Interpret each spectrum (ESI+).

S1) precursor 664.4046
[664.406:100][C36H58NO10+ (precursor)] [620.416:46][C35H58NO8+ (CO2 lost)] [161.133:22][C12H17+] [255.211:16][C19H27+] [147.117:11][C11H15+] [70.065:9][C4H8N+] [85.029:8][C4H5O2+] [126.128:8][C8H16N+] [159.117:7][C12H15+] [105.070:7][C8H9+] [602.406:7][C35H56NO7+ (CH2O3 lost)] [124.112:6][C8H14N+] [145.101:6][C11H13+] [127.039:6][C6H7O3+] [107.086:6][C8H11+] [560.396:6][C33H54NO6+] [173.133:5][C13H17+] [93.070:5][C7H9+] [95.086:5][C7H11+] [97.028:5][C5H5O2+] [114.091:5][C6H12NO+] [81.070:4][C6H9+]
Identity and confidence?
Likely formula C36H57NO10 ([M+H]+, ion C36H58NO10+). Retention 531 s.
Possible structures for C36H57NO10 [M+H]+ (probability): CC1CCC2(NC1)OC1CC3C4CCC5CC(OC6OC(COC(=O)CC(=O)O)C(O)C(O)C6O)CCC5(C)C4CCC3(C)C1C2C (in silico), p=0.20; not listed, p=0.80

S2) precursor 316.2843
[298.273:100][C18H36NO2+ (H2O lost)] [316.284:36][C18H38NO3+ (precursor)] [252.232:26][C16H30NO+ (C2H8O2 lost)] [95.086:12][C7H11+] [81.070:11][C6H9+] [83.086:7][C6H11+] [109.101:7][C8H13+] [97.101:5][C7H13+] [135.117:4][C10H15+] [93.070:4] [121.101:4] [107.086:3] [123.117:3] [119.086:2] [133.101:2] [91.054:2] [79.054:2] [97.065:2] [147.117:2] [111.080:2] [217.195:2] [105.070:1]
Which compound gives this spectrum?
Likely formula C18H37NO3 ([M+H]+, ion C18H38NO3+). Retention 541 s.

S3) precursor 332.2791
[332.279:100][C18H38NO4+ (precursor)] [314.268:51][C18H36NO3+ (H2O lost)] [296.258:45][C18H34NO2+ (2 H2O lost)] [81.070:20][C6H9+] [95.086:17][C7H11+] [278.248:12][C18H32NO+ (3 H2O lost)] [109.101:11][C8H13+] [93.070:8][C7H9+] [121.101:6][C9H13+] [79.054:6][C6H7+] [107.086:5][C8H11+] [123.117:5][C9H15+] [97.101:4][C7H13+] [84.081:4][C5H10N+] [314.037:4] [158.154:3][C9H20NO+] [135.117:3][C10H15+] [91.054:3][C7H7+] [97.065:3][C6H9O+] [133.101:3][C10H13+] [138.128:3][C9H16N+] [105.070:3][C8H9+]
Which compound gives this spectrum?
Likely formula C18H37NO4 ([M+H]+, ion C18H38NO4+). Retention 507 s.

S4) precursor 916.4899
[85.028:100][C4H5O2+] [898.480:92][C45H72NO17+ (H2O lost)] [84.081:68][C5H10N+] [112.076:62][C6H10NO+] [253.195:51][C19H25+] [97.028:45][C5H5O2+] [127.039:32][C6H7O3+] [145.050:30][C6H9O4+] [157.101:27][C12H13+] [147.117:18][C11H15+] [916.490:17][C45H74NO18+ (precursor)] [131.086:16][C10H11+] [412.321:15][C27H42NO2+] [159.117:14][C12H15+] [271.205:14][C19H27O+] [109.028:14][C6H5O2+] [91.039:13][C3H7O3+] [121.101:13][C9H13+] [124.112:12][C8H14N+] [163.060:10][C6H11O5+] [145.101:10][C11H13+] [93.070:10][C7H9+]
Annotation?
Likely formula C45H73NO18 ([M+H]+, ion C45H74NO18+). Class: Steroids and steroid derivatives. Retention 492 s.
Possible structures for C45H73NO18 [M+H]+ (probability): CC1CNC2(OC3CC4C5CC=C6CC(OC7OC(CO)C(OC8OC(CO)C(O)C(O)C8OC8OC(CO)C(O)C(O)C8O)C(O)C7O)CCC6(C)C5CCC4(C)C3C2C)C(O)C1 (in silico), p=0.13; not listed, p=0.87

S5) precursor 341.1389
[137.060:100][C8H9O2+] [131.049:59][C9H7O+] [163.075:40][C10H11O2+] [191.070:35][C11H11O3+] [217.086:27][C13H13O3+] [323.128:25][C20H19O4+ (H2O lost)] [103.054:23][C8H7+] [291.101:23][C19H15O3+ (CH6O2 lost)] [173.060:15] [175.075:13][C11H11O2+] [157.065:13][C11H9O+] [129.070:13][C10H9+] [161.060:11][C10H9O2+] [185.060:10][C12H9O2+] [199.075:9][C13H11O2+] [263.106:8][C18H15O2+ (C2H6O3 lost)] [259.075:8][C18H11O2+ (C2H10O3 lost)] [231.081:8][C17H11O+] [189.091:7][C12H13O2+] [187.076:6][C12H11O2+] [149.096:6] [147.044:6]
Annotation?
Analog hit: Cyclovalone | COc1cc(C=C2CCCC(=Cc3ccc(O)c(OC)c3)C2=O)ccc1O | [M+H]+ | delta -26.0157 | -C2H2. So [M+H]+ of C20H20O5. The formula is firmer than the structure. Retention 538 s.

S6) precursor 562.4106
[562.410:100][C33H56NO6+ (precursor)] [85.028:18][C4H5O2+] [161.133:12][C12H17+] [544.400:12][C33H54NO5+ (H2O lost)] [255.211:8][C19H27+] [71.049:7][C4H7O+] [147.117:6][C11H15+] [70.065:6][C4H8N+] [126.128:6][C8H16N+] [124.112:5][C8H14N+] [416.352:5][C27H46NO2+] [109.028:4][C6H5O2+] [127.039:4][C6H7O3+] [97.028:4][C5H5O2+] [159.117:3][C12H15+] [105.070:3][C8H9+] [107.086:3][C8H11+] [81.070:3][C6H9+] [145.101:3][C11H13+] [93.070:3][C7H9+] [147.044:3][C9H7O2+] [129.055:2][C6H9O3+]
Best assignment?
Best ion formula, uncertain: C33H56NO6+. Retention 540 s.

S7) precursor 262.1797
[262.180:100][C16H24NO2+ (precursor)] [176.143:77][C12H18N+ (C4H6O2 lost)] [87.044:31][C4H7O2+] [174.076:9] [138.055:6][C7H8NO2+] [118.065:5][C8H8N+] [88.039:4][C3H6NO2+] [156.066:3] [152.071:3] [110.060:2] [82.065:2] [146.096:2] [132.081:2] [86.060:2] [128.071:2] [133.089:1] [170.082:1] [198.076:1]
What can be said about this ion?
Composition C16H24NO2+; not identified further. Retention 508 s.

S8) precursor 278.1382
[177.055:100][C10H9O3+] [145.028:53][C9H5O2+] [84.081:16][C5H10N+] [117.033:12][C8H5O+] [149.060:4] [163.039:3] [89.039:2] [278.137:2][C15H20NO4+ (precursor)] [136.062:1] [135.044:1] [121.065:1]
What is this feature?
Composition C15H20NO4+; not identified further. Class: Cinnamic acids and derivatives. Retention 531 s.

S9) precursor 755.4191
[115.075:100][C6H11O2+] [557.347:96][C33H49O7+] [251.179:79][C19H23+] [85.028:78][C4H5O2+] [281.226:65][C21H29+] [377.284:62][C27H37O+] [395.295:37][C27H39O2+] [157.101:37][C12H13+] [145.101:36][C11H13+] [147.117:35][C11H15+] [97.065:31][C6H9O+] [97.028:31][C5H5O2+] [269.190:31][C19H25O+] [81.070:28][C6H9+] [171.117:28][C13H15+] [575.358:24][C33H51O8+] [159.117:24][C12H15+] [127.039:19][C6H7O3+] [211.148:19][C16H19+] [107.086:18][C8H11+] [143.086:18][C11H11+] [209.133:17][C16H17+]
Identity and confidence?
Composition C39H63O14+; not identified further. Retention 516 s.

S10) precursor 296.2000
[296.200:100][C20H26NO+ (precursor)] [121.065:98][C8H9O+] [176.143:82][C12H18N+] [93.070:13][C7H9+] [73.029:10] [103.054:7][C8H7+] [279.134:7] [97.028:6] [85.029:6] [91.054:6][C7H7+] [115.039:5] [98.032:5] [95.049:5][C6H7O+] [116.043:5] [86.032:2] [165.066:2] [86.096:2] [81.070:2] [70.037:2] [118.065:1]
What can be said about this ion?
Composition C20H26NO+; not identified further. Retention 525 s.

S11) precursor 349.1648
[163.039:100][C9H7O3+] [145.028:11][C9H5O2+] [135.044:10][C8H7O2+] [117.034:3] [89.039:2] [275.200:2] [107.086:2] [81.070:2] [79.054:2] [105.070:2] [145.101:2] [133.101:2] [107.049:2] [93.070:2] [280.227:2] [91.054:1] [257.189:1] [119.086:1] [131.086:1] [95.086:1]
Which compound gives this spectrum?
Best ion formula, uncertain: C19H25O6+. Retention 538 s.
Possible structures for C19H24O6 [M+H]+ (probability): CC1CC(OC(=O)C=Cc2ccc(O)c(O)c2)(C(=O)O)CC(C)C1C, p=0.07; O=C(O)C=CCCCCCCCOC(=O)C=Cc1ccc(O)c(O)c1 (in silico), p=0.04; not listed, p=0.89

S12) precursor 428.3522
[428.353:100][C28H46NO2+ (precursor)] [161.132:16][C12H17+] [410.342:16][C28H44NO+ (H2O lost)] [138.128:6][C9H16N+] [255.211:6][C19H27+] [147.117:4][C11H15+] [273.221:4][C19H29O+] [159.117:3][C12H15+] [145.101:3][C11H13+] [105.070:2][C8H9+] [97.065:2][C6H9O+] [93.070:2][C7H9+] [173.132:2][C13H17+] [119.085:2][C9H11+] [135.117:2][C10H15+] [133.101:2][C10H13+] [121.101:2][C9H13+] [95.086:1][C7H11+] [81.070:1][C6H9+] [136.112:1][C9H14N+] [79.054:1][C6H7+] [91.054:1][C7H7+]
Best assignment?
Likely formula C28H45NO2 ([M+H]+, ion C28H46NO2+). Retention 506 s.

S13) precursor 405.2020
[259.096:100][C15H15O4+] [97.065:58][C6H9O+] [215.070:46][C13H11O3+] [163.039:28][C9H7O3+] [173.023:19] [161.023:11][C9H5O3+] [136.062:6] [79.054:5][C6H7+] [233.081:5][C13H13O4+] [159.044:5][C10H7O2+] [84.081:4][C5H10N+] [405.199:3][C21H29N2O6+ (precursor)] [181.049:3] [145.028:2] [147.044:2] [137.058:2] [167.071:2] [185.059:2] [387.146:2] [135.044:2] [91.054:1] [187.076:1]
What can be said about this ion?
Composition C21H29N2O6+; not identified further. Retention 508 s.

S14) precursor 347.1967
[163.039:100][C9H7O3+] [259.096:91][C15H15O4+ (C4H12N2 lost)] [97.065:37][C6H9O+] [347.197:29][C19H27N2O4+ (precursor)] [145.028:10][C9H5O2+] [215.070:10][C13H11O3+] [330.170:8][C19H24NO4+ (NH3 lost)] [135.044:8][C8H7O2+] [72.081:6][C4H10N+] [79.054:5][C6H7+] [173.023:5] [89.107:4] [303.177:3] [134.036:3] [115.087:2] [117.034:2] [84.081:2] [250.131:2] [200.128:2] [89.039:2] [161.023:2] [214.071:1]
What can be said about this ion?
Likely formula C19H26N2O4 ([M+H]+, ion C19H27N2O4+). Retention 506 s.

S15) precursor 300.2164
[238.217:100][C15H28NO+ (CH2O3 lost)] [300.216:87][C16H30NO4+ (precursor)] [282.206:27][C16H28NO3+ (H2O lost)] [81.070:13][C6H9+] [130.086:12][C6H12NO2+] [109.101:12][C8H13+] [93.070:8][C7H9+] [79.054:8][C6H7+] [91.054:8][C7H7+] [107.086:8][C8H11+] [95.086:7][C7H11+] [84.081:6][C5H10N+] [214.122:6] [105.070:6][C8H9+] [121.101:5][C9H13+] [264.196:5][C16H26NO2+ (2 H2O lost)] [133.101:5][C10H13+] [121.065:5][C8H9O+] [87.044:5][C4H7O2+] [112.075:5][C6H10NO+] [70.065:4][C4H8N+] [97.065:4][C6H9O+]
Annotation?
Composition C16H30NO4+; not identified further. Retention 484 s.

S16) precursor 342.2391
[70.065:100][C4H8N+] [229.155:65][C11H21N2O3+] [183.149:24][C10H19N2O+] [86.097:21][C5H12N+] [211.144:16][C11H19N2O2+] [342.239:11][C17H32N3O4+ (precursor)] [84.081:9] [168.066:3] [198.185:3] [98.060:2][C5H8NO+] [296.149:2] [88.076:2] [72.081:2] [100.112:2] [123.117:2] [120.081:2] [132.102:1][C6H14NO2+] [126.055:1][C6H8NO2+] [140.070:1] [128.107:1] [166.086:1] [298.285:1]
What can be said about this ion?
C17H31N3O4, seen as [M+H]+. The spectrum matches diprotin A, CCC(C)C(N)C(=O)N1CCCC1C(=O)NC(C(=O)O)C(C)CC (MSI level 2). No standard was run, so an isomer is possible. Retention 484 s.

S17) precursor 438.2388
[147.044:100][C9H7O2+] [204.102:70][C12H14NO2+] [292.201:35][C16H26N3O2+] [438.239:32][C25H32N3O4+ (precursor)] [72.081:20][C4H10N+] [119.049:12][C8H7O+] [275.175:11][C16H23N2O2+] [203.118:6][C12H15N2O+] [221.128:6][C12H17N2O2+] [274.191:6][C16H24N3O+] [218.118:4] [421.212:3][C25H29N2O4+ (NH3 lost)] [91.054:3] [112.112:3] [129.139:2][C7H17N2+] [155.118:2] [136.062:1]
What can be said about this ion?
Level 3: C25H31N3O4 | [M+H]+ | Dicoumaroyl Spermidine or isomer | O=C(C=Cc1ccc(O)cc1)NCCCCNCCCNC(=O)C=Cc1ccc(O)cc1. Retention 489 s.

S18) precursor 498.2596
[177.055:100][C10H9O3+] [498.259:56][C27H36N3O6+ (precursor)] [145.028:47][C9H5O2+] [234.113:46][C13H16NO3+] [322.212:18][C17H28N3O3+] [481.234:10][C27H33N2O6+ (NH3 lost)] [248.128:8][C14H18NO3+] [117.033:8][C8H5O+] [72.081:8][C4H10N+] [130.086:6][C6H12NO2+] [70.065:5][C4H8N+] [84.081:5][C5H10N+] [305.185:4][C17H25N2O3+] [468.732:4] [112.112:3] [112.076:3] [129.139:3] [229.155:3] [149.060:3] [86.096:2] [85.028:2] [89.039:2]
Which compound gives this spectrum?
Composition C27H36N3O6+; not identified further. Retention 502 s.

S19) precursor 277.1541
[131.049:100][C9H7O+] [214.123:22][C14H16NO+ (CH5NO2 lost)] [84.081:22][C5H10N+] [103.054:14][C8H7+] [277.154:11][C15H21N2O3+ (precursor)] [130.086:2] [147.113:2] [129.102:1] [231.150:1]
Identity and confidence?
Likely formula C15H20N2O3 ([M+H]+, ion C15H21N2O3+). Retention 503 s.
Possible structures for C15H20N2O3 [M+H]+ (probability): 2-amino-6-[[(E)-3-phenylprop-2-enoyl]amino]hexanoic acid, NC(CCCCNC(=O)C=Cc1ccccc1)C(=O)O (in silico), p=0.16; not listed, p=0.84

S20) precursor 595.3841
[273.221:100][C19H29O+] [161.133:57][C12H17+] [433.331:46][C27H45O4+] [255.211:38][C19H27+] [287.055:29][C15H11O6+] [85.028:23][C4H5O2+] [147.117:15][C11H15+] [415.321:12][C27H43O3+] [159.117:12][C12H15+] [241.195:8][C18H25+] [71.049:8][C4H7O+] [145.101:8][C11H13+] [97.028:7][C5H5O2+] [107.085:7][C8H11+] [95.085:7][C7H11+] [85.065:7][C5H9O+] [121.101:7][C9H13+] [133.101:7][C10H13+] [105.070:6][C8H9+] [131.070:6][C6H11O3+] [81.070:6][C6H9+] [173.132:6][C13H17+]
What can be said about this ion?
Likely formula C33H54O9 ([M+H]+, ion C33H55O9+). Class: Steroids and steroid derivatives. Retention 538 s.

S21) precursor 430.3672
[430.368:100][C28H48NO2+ (precursor)] [161.132:16][C12H17+] [412.357:13][C28H46NO+ (H2O lost)] [255.210:6][C19H27+] [139.112:6][C9H15O+] [140.143:5][C9H18N+] [273.221:4][C19H29O+] [147.117:4][C11H15+] [84.081:4][C5H10N+] [138.128:3][C9H16N+] [159.117:3][C12H15+] [81.070:3][C6H9+] [140.115:3] [105.070:3][C8H9+] [107.085:2][C8H11+] [213.164:2][C16H21+] [133.101:2][C10H13+] [95.085:2][C7H11+] [119.085:2][C9H11+] [214.167:2] [145.101:2][C11H13+] [93.070:2][C7H9+]
What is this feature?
Likely formula C28H47NO2 ([M+H]+, ion C28H48NO2+). Retention 522 s.
Possible structures for C28H47NO2 [M+H]+ (probability): 28-Methylspirosolan-3-ol, CC1CCC2(OC3CC4C5CCC6CC(O)CCC6(C)C5CCC4(C)C3C2C)N(C)C1, p=0.23; COC1CCC2(C)C(CCC3C2CCC2(C)C3CC3OC4(CCC(C)CN4)C(C)C32)C1, p=0.10; CCC1C2C(CC3C4CCC5CC(O)CCC5(C)C4CCC32C)OC12CCC(C)CN2, p=0.08; not listed, p=0.59

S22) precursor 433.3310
[273.221:100][C19H29O+] [161.133:71][C12H17+] [255.211:38][C19H27+] [433.331:32][C27H45O4+ (precursor)] [147.117:25][C11H15+] [241.195:21] [259.205:18] [159.117:15][C12H15+] [415.321:13] [145.101:12][C11H13+] [287.054:11] [133.101:11][C10H13+] [107.085:11][C8H11+] [95.086:10][C7H11+] [81.070:10][C6H9+] [85.065:9][C5H9O+] [121.101:9][C9H13+] [105.070:9][C8H9+] [173.132:9][C13H17+] [135.117:8][C10H15+] [109.101:8][C8H13+] [119.086:8][C9H11+]
Annotation?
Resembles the [M+H]+ spectrum of Tigogenin (CC1CCC2(OC1)OC1CC3C4CCC5CC(O)CCC5(C)C4CCC3(C)C1C2C, m/z 417.3363); the precursor differs by +O. That gives C27H44O4 ([M+H]+). Probably an extra oxygen (hydroxylated or oxidized form); the site is not known. Treat the relationship as a lead only. Possibly an in-source product of S20. Retention 539 s.

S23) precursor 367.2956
[84.081:100][C5H10N+] [349.285:96][C21H37N2O2+ (H2O lost)] [72.081:85][C4H10N+] [367.297:66][C21H39N2O3+ (precursor)] [311.269:44][C18H35N2O2+ (C3H4O lost)] [294.242:43][C18H32NO2+ (C3H7NO lost)] [323.269:28][C19H35N2O2+ (C2H4O lost)] [110.096:26][C7H12N+] [99.080:23][C6H11O+] [71.086:21][C5H11+] [350.269:20][C21H36NO3+ (NH3 lost)] [70.065:13][C4H8N+] [79.054:12][C6H7+] [107.086:12][C8H11+] [81.070:11][C6H9+] [127.123:10][C7H15N2+] [128.107:10][C7H14NO+] [93.070:9][C7H9+] [205.159:9][C14H21O+] [95.086:8][C7H11+] [145.134:8][C7H17N2O+] [91.054:7][C7H7+]
Which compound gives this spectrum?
Composition C21H39N2O3+; not identified further. Retention 530 s.

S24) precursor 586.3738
[586.374:100][C34H52NO7+ (precursor)] [136.112:53][C9H14N+] [134.096:40][C9H12N+] [568.364:34][C34H50NO6+ (H2O lost)] [157.101:11][C12H13+] [253.195:9][C19H25+] [85.029:5][C4H5O2+] [147.117:5][C11H15+] [159.117:5][C12H15+] [91.039:4][C3H7O3+] [135.104:4] [97.028:4][C5H5O2+] [121.101:3][C9H13+] [109.101:3][C8H13+] [406.311:3][C28H40NO+] [133.101:3][C10H13+] [145.101:3][C11H13+] [73.029:3][C3H5O2+] [171.117:2][C13H15+] [388.301:2][C28H38N+] [131.086:2] [105.070:2]
What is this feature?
Composition C34H52NO7+; not identified further. Class: Steroids and steroid derivatives. Retention 505 s.

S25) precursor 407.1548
[83.086:100][C6H11+] [175.097:96][C8H15O4+] [231.123:47][C11H19O5+] [111.080:42][C7H11O+] [85.029:36][C4H5O2+] [157.086:28][C8H13O3+] [113.023:20][C5H5O3+] [213.112:17][C11H17O4+] [97.028:17][C5H5O2+] [73.029:16][C3H5O2+] [141.018:16][C6H5O4+] [255.123:14][C13H19O5+] [71.013:13][C3H3O2+] [131.034:12][C5H7O4+] [407.155:12][C17H27O11+ (precursor)] [129.091:12][C7H13O2+] [139.075:9][C8H11O2+] [93.070:7][C7H9+] [215.054:6][C9H11O6+] [95.086:6][C7H11+] [79.054:6][C6H7+] [121.065:5][C8H9O+]
Identity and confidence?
Composition C17H27O11+; not identified further. Retention 541 s.

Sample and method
Organism: Solanum lycopersicum
Acquired on: Q Exactive
This injection: extract: methanol-water (1:1); method: Scherzo column, positive ESI, Q Exactive; material: Leaves
Data set: Tomato Endophyte Positive Mode
